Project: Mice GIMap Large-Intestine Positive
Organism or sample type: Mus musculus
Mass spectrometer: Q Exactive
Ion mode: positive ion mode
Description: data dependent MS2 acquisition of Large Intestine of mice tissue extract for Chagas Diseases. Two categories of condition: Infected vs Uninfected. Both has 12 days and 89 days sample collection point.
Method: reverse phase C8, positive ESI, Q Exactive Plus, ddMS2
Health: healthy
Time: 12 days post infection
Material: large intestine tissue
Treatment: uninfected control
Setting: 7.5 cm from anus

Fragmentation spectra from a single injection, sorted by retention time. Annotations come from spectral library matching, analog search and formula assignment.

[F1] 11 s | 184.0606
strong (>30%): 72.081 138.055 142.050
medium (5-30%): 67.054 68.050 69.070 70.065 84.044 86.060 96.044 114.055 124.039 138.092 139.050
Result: Ion formula C8H10NO4+; adduct and structure open.
Ranked candidates for C8H9NO4 [M+H]+: 2-(N-vinylacetamide)-4-hydroxymethyl-3-ene-butyrolactone, CC(=O)NC=C1C=C(CO)OC1=O 0.07; CC=C1OC2CC(=O)N2C1C(=O)O 0.04; CC(=O)NC1=CC(O)C2OC2C1=O 0.04; something else 0.85
Peaks: 67.054 = C5H7+; 68.050 = C4H6N+; 69.070 = C5H9+; 70.065 = C4H8N+; 84.044 = C4H6NO+; 86.060 = C4H8NO+ (C4H2O3 lost); 96.044 = C5H6NO+ (C3H4O3 lost); 114.055 = C5H8NO2+ (C3H2O2 lost); 124.039 = C6H6NO2+ (C2H4O2 lost); 138.055 = C7H8NO2+ (CH2O2 lost); 142.050 = C6H8NO3+ (C2H2O lost)

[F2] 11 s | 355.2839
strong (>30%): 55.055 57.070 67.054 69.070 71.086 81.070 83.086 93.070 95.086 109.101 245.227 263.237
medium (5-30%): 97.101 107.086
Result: Ion formula C21H39O4+; adduct and structure open.
Peaks: 55.055 = C4H7+; 57.070 = C4H9+; 67.054 = C5H7+; 69.070 = C5H9+; 71.086 = C5H11+; 81.070 = C6H9+; 83.086 = C6H11+; 93.070 = C7H9+; 95.086 = C7H11+; 97.101 = C7H13+; 107.086 = C8H11+; 109.101 = C8H13+; 245.227 = C18H29+; 263.237 = C18H31O+ (C3H8O3 lost)

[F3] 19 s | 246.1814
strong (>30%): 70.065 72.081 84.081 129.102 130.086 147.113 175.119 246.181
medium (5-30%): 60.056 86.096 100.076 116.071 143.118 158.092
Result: Likely formula C11H23N3O3 ([M+H]+, ion C11H24N3O3+). Class: Carboxylic acids and derivatives.
Ranked candidates for C11H23N3O3 [M+H]+: Valyllysine, CC(C)C(N)C(=O)NC(CCCCN)C(=O)O 0.39; Lysylvaline, CC(C)C(NC(=O)C(N)CCCCN)C(=O)O 0.05; something else 0.56
Peaks: 70.065 = C4H8N+; 72.081 = C4H10N+; 84.081 = C5H10N+; 86.096 = C5H12N+; 100.076 = C5H10NO+; 116.071 = C5H10NO2+; 129.102 = C6H13N2O+; 130.086 = C6H12NO2+; 143.118 = C7H15N2O+; 147.113 = C6H15N2O2+ (C5H9NO lost); 158.092 = C6H12N3O2+ (C5H12O lost); 246.181 = C11H24N3O3+ (precursor)

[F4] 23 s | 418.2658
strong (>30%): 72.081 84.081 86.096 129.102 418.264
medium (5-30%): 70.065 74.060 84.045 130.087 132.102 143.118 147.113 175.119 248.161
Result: Best ion formula, uncertain: C18H36N5O6+.
Peaks: 70.065 = C4H8N+; 72.081 = C4H10N+; 74.060 = C3H8NO+; 84.045 = C4H6NO+; 84.081 = C5H10N+; 86.096 = C5H12N+; 129.102 = C6H13N2O+; 130.087 = C6H12NO2+; 132.102 = C6H14NO2+; 143.118 = C7H15N2O+; 147.113 = C6H15N2O2+; 175.119 = C6H15N4O2+; 248.161 = C10H22N3O4+; 418.264 = C18H36N5O6+ (precursor)

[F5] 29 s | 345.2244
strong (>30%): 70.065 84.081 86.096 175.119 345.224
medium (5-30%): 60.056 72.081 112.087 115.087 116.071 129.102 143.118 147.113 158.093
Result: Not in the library, but it fragments like leucylisoleucylarginine (CCC(C)C(NC(=O)C(N)CC(C)C)C(=O)NC(CCCN=C(N)N)C(=O)O) offset by -56.0626 = -C4H8. Ion C14H29N6O4+, neutral C14H28N6O4. The formula is firmer than the structure.
Peaks: 70.065 = C4H8N+; 72.081 = C4H10N+; 84.081 = C5H10N+; 86.096 = C5H12N+; 112.087 = C5H10N3+; 115.087 = C5H11N2O+; 116.071 = C5H10NO2+; 129.102 = C6H13N2O+; 143.118 = C7H15N2O+; 147.113 = C6H15N2O2+; 158.093 = C6H12N3O2+; 175.119 = C6H15N4O2+; 345.224 = C14H29N6O4+ (precursor)

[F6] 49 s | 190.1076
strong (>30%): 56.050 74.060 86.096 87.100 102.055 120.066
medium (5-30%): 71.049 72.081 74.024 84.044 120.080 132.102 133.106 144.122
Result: Ion formula C8H16NO4+; adduct and structure open.
Peaks: 56.050 = C3H6N+; 71.049 = C4H7O+; 72.081 = C4H10N+; 74.024 = C2H4NO2+; 74.060 = C3H8NO+; 84.044 = C4H6NO+; 86.096 = C5H12N+; 102.055 = C4H8NO2+ (C4H8O2 lost); 120.066 = C4H10NO3+ (C4H6O lost); 132.102 = C6H14NO2+ (C2H2O2 lost)

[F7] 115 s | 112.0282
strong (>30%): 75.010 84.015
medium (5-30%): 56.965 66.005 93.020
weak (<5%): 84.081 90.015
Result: Unknown.

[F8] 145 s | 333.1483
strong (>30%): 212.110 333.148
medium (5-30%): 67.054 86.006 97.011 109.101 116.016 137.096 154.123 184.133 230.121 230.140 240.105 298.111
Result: Ion formula C14H25N2O5S+; adduct and structure open.
Peaks: 67.054 = C5H7+; 86.006 = C3H4NS+; 97.011 = C5H5S+; 109.101 = C8H13+; 116.016 = C4H6NOS+; 137.096 = C9H13O+; 154.123 = C9H16NO+; 184.133 = C10H18NO2+; 212.110 = C11H18NOS+; 230.121 = C11H20NO2S+; 230.140 = C11H20NO4+; 240.105 = C12H18NO2S+ (C2H7NO3 lost); 298.111 = C14H20NO4S+ (H2O + NH3 lost); 333.148 = C14H25N2O5S+ (precursor)

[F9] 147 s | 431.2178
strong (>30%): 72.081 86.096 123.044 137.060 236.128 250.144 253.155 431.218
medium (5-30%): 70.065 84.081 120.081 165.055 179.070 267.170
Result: Likely formula C23H30N2O6 ([M+H]+, ion C23H31N2O6+).
Ranked candidates for C23H30N2O6 [M+H]+: COc1cc(CCC(=O)NCCCCNC(=O)CCc2ccc(O)c(O)c2)ccc1O (in silico) 0.20; COc1ccc(CCC(=O)NCCCCNC(=O)CCc2ccc(O)c(O)c2)cc1O (in silico) 0.03; something else 0.77
Peaks: 70.065 = C4H8N+; 72.081 = C4H10N+; 84.081 = C5H10N+; 86.096 = C5H12N+; 120.081 = C8H10N+; 123.044 = C7H7O2+; 137.060 = C8H9O2+; 165.055 = C9H9O3+; 179.070 = C10H11O3+; 236.128 = C13H18NO3+; 250.144 = C14H20NO3+; 253.155 = C13H21N2O3+; 267.170 = C14H23N2O3+; 431.218 = C23H31N2O6+ (precursor)

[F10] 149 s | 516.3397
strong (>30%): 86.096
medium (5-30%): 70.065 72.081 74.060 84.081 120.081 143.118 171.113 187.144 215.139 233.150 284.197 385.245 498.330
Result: Likely formula C24H45N5O7 ([M+H]+, ion C24H46N5O7+). Class: Carboxylic acids and derivatives.
Peaks: 70.065 = C4H8N+; 72.081 = C4H10N+; 74.060 = C3H8NO+; 84.081 = C5H10N+; 86.096 = C5H12N+; 120.081 = C8H10N+; 143.118 = C7H15N2O+; 171.113 = C8H15N2O2+; 187.144 = C9H19N2O2+; 215.139 = C10H19N2O3+; 233.150 = C10H21N2O4+; 284.197 = C14H26N3O3+; 385.245 = C18H33N4O5+; 498.330 = C24H44N5O6+ (H2O lost)

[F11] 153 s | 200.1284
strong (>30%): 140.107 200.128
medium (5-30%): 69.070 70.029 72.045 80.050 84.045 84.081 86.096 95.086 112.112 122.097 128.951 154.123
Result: Ion formula C10H18NO3+; adduct and structure open.
Peaks: 69.070 = C5H9+; 70.029 = C3H4NO+; 72.045 = C3H6NO+; 80.050 = C5H6N+; 84.045 = C4H6NO+; 84.081 = C5H10N+; 86.096 = C5H12N+; 95.086 = C7H11+; 112.112 = C7H14N+ (C3H4O3 lost); 122.097 = C8H12N+ (C2H6O3 lost); 140.107 = C8H14NO+ (C2H4O2 lost); 154.123 = C9H16NO+ (CH2O2 lost); 200.128 = C10H18NO3+ (precursor)

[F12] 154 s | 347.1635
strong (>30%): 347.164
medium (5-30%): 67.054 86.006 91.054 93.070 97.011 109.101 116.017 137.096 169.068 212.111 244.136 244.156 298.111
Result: Ion C15H27N2O5S+; neutral C15H26N2O5S, RDBE 4; structure open.
Peaks: 67.054 = C5H7+; 86.006 = C3H4NS+; 91.054 = C7H7+; 93.070 = C7H9+; 97.011 = C5H5S+; 109.101 = C8H13+; 116.017 = C4H6NOS+; 137.096 = C9H13O+; 169.068 = C9H13OS+; 212.111 = C11H18NOS+; 244.136 = C12H22NO2S+; 298.111 = C14H20NO4S+ (CH7NO lost); 347.164 = C15H27N2O5S+ (precursor)

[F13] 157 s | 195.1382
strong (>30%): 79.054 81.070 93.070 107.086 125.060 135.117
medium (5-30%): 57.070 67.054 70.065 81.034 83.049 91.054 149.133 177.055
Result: C12H20O3, seen as [M+H-H2O]+. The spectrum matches Dihydrojasmonic Acid, CCCCCC1C(=O)CCC1CC(=O)O (MSI level 2).
Peaks: 57.070 = C4H9+ from *CCCC; 67.054 = C5H7+; 79.054 = C6H7+; 81.034 = C5H5O+; 81.070 = C6H9+; 83.049 = C5H7O+; 91.054 = C7H7+; 93.070 = C7H9+; 107.086 = C8H11+ (C4H8O2 lost); 125.060 = C7H9O2+ (C5H10 lost); 135.117 = C10H15+ (C2H4O2 lost); 149.133 = C11H17+ (CH2O2 lost)

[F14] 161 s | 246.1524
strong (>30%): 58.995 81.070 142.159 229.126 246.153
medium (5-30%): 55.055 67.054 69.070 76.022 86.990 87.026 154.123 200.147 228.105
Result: Likely formula C12H23NO2S ([M+H]+, ion C12H24NO2S+). Class: Carboxylic acids and derivatives.
Ranked candidates for C12H23NO2S [M+H]+: 2-octyl-1,3-thiazolidine-4-carboxylic acid, CCCCCCCCC1NC(C(=O)O)CS1 0.51; 2-heptyl-2-methyl-1,3-thiazolidine-4-carboxylic acid, CCCCCCCC1(C)NC(C(=O)O)CS1 0.04; something else 0.45
Peaks: 55.055 = C4H7+; 58.995 = C2H3S+; 67.054 = C5H7+; 69.070 = C5H9+; 76.022 = C2H6NS+; 81.070 = C6H9+; 86.990 = C3H3OS+; 87.026 = C4H7S+; 142.159 = C9H20N+; 154.123 = C9H16NO+ (C3H8OS lost); 200.147 = C11H22NS+ (CH2O2 lost); 229.126 = C12H21O2S+ (NH3 lost); 246.153 = C12H24NO2S+ (precursor)

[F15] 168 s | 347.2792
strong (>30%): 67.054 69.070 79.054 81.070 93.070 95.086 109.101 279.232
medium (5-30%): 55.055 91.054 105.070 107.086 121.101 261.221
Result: Likely formula C19H38O5 ([M+H]+, ion C19H39O5+).
Ranked candidates for C19H38O5 [M+H]+: methyl (9S,12S,13S)-9,12,13-trihydroxyoctadecanoate, CCCCCC(O)C(O)CCC(O)CCCCCCCC(=O)OC 0.30; methyl 9,10,13-trihydroxyoctadecanoate, CCCCCC(O)CCC(O)C(O)CCCCCCCC(=O)OC 0.05; methyl 9,10,12-trihydroxyoctadecanoate, CCCCCCC(O)CC(O)C(O)CCCCCCCC(=O)OC 0.03; CCCCCC(O)C(O)CC(O)CCCCCCCCC(=O)OC (in silico) 0.03; something else 0.59
Peaks: 55.055 = C4H7+; 67.054 = C5H7+; 69.070 = C5H9+; 79.054 = C6H7+; 81.070 = C6H9+; 91.054 = C7H7+; 93.070 = C7H9+; 95.086 = C7H11+; 105.070 = C8H9+; 107.086 = C8H11+; 109.101 = C8H13+; 121.101 = C9H13+; 261.221 = C18H29O+ (CH10O4 lost); 279.232 = C18H31O2+ (CH8O3 lost)

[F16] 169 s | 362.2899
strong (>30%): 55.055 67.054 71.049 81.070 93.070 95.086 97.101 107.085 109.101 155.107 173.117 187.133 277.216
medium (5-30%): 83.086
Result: Ion formula C19H40NO5+; adduct and structure open.
Peaks: 55.055 = C4H7+; 67.054 = C5H7+; 71.049 = C4H7O+; 81.070 = C6H9+; 83.086 = C6H11+; 93.070 = C7H9+; 95.086 = C7H11+; 97.101 = C7H13+; 107.085 = C8H11+; 109.101 = C8H13+; 155.107 = C9H15O2+; 173.117 = C9H17O3+; 187.133 = C10H19O3+; 277.216 = C18H29O2+ (CH11NO3 lost)

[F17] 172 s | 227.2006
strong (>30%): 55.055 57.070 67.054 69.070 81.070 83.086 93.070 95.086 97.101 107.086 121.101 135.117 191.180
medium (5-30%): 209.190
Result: Ion formula C14H27O2+; adduct and structure open.
Peaks: 55.055 = C4H7+; 57.070 = C4H9+; 67.054 = C5H7+; 69.070 = C5H9+; 81.070 = C6H9+; 83.086 = C6H11+; 93.070 = C7H9+; 95.086 = C7H11+; 97.101 = C7H13+; 107.086 = C8H11+; 121.101 = C9H13+; 191.180 = C14H23+ (2 H2O lost); 209.190 = C14H25O+ (H2O lost)

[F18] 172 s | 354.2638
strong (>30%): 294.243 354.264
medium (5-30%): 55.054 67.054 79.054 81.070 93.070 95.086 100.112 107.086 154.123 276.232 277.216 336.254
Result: Ion formula C20H36NO4+; adduct and structure open.
Peaks: 55.054 = C4H7+; 67.054 = C5H7+; 79.054 = C6H7+; 81.070 = C6H9+; 93.070 = C7H9+; 95.086 = C7H11+; 100.112 = C6H14N+; 107.086 = C8H11+; 154.123 = C9H16NO+; 276.232 = C18H30NO+ (C2H6O3 lost); 277.216 = C18H29O2+ (C2H7NO2 lost); 294.243 = C18H32NO2+ (C2H4O2 lost); 336.254 = C20H34NO3+ (H2O lost); 354.264 = C20H36NO4+ (precursor)

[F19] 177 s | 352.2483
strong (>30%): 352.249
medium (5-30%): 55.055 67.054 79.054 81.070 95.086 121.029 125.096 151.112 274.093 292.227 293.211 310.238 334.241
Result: Ion formula C20H34NO4+; adduct and structure open.
Peaks: 55.055 = C4H7+; 67.054 = C5H7+; 79.054 = C6H7+; 81.070 = C6H9+; 95.086 = C7H11+; 121.029 = C7H5O2+; 125.096 = C8H13O+; 151.112 = C10H15O+; 292.227 = C18H30NO2+ (C2H4O2 lost); 293.211 = C18H29O3+ (C2H5NO lost); 310.238 = C18H32NO3+ (C2H2O lost); 352.249 = C20H34NO4+ (precursor)

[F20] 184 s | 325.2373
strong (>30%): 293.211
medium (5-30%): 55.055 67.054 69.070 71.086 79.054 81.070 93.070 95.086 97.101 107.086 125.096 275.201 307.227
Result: Ion formula C19H33O4+; adduct and structure open.
Peaks: 55.055 = C4H7+; 67.054 = C5H7+; 69.070 = C5H9+; 71.086 = C5H11+; 79.054 = C6H7+; 81.070 = C6H9+; 93.070 = C7H9+; 95.086 = C7H11+; 97.101 = C7H13+; 107.086 = C8H11+; 125.096 = C8H13O+; 275.201 = C18H27O2+ (CH6O2 lost); 293.211 = C18H29O3+ (CH4O lost); 307.227 = C19H31O3+ (H2O lost)
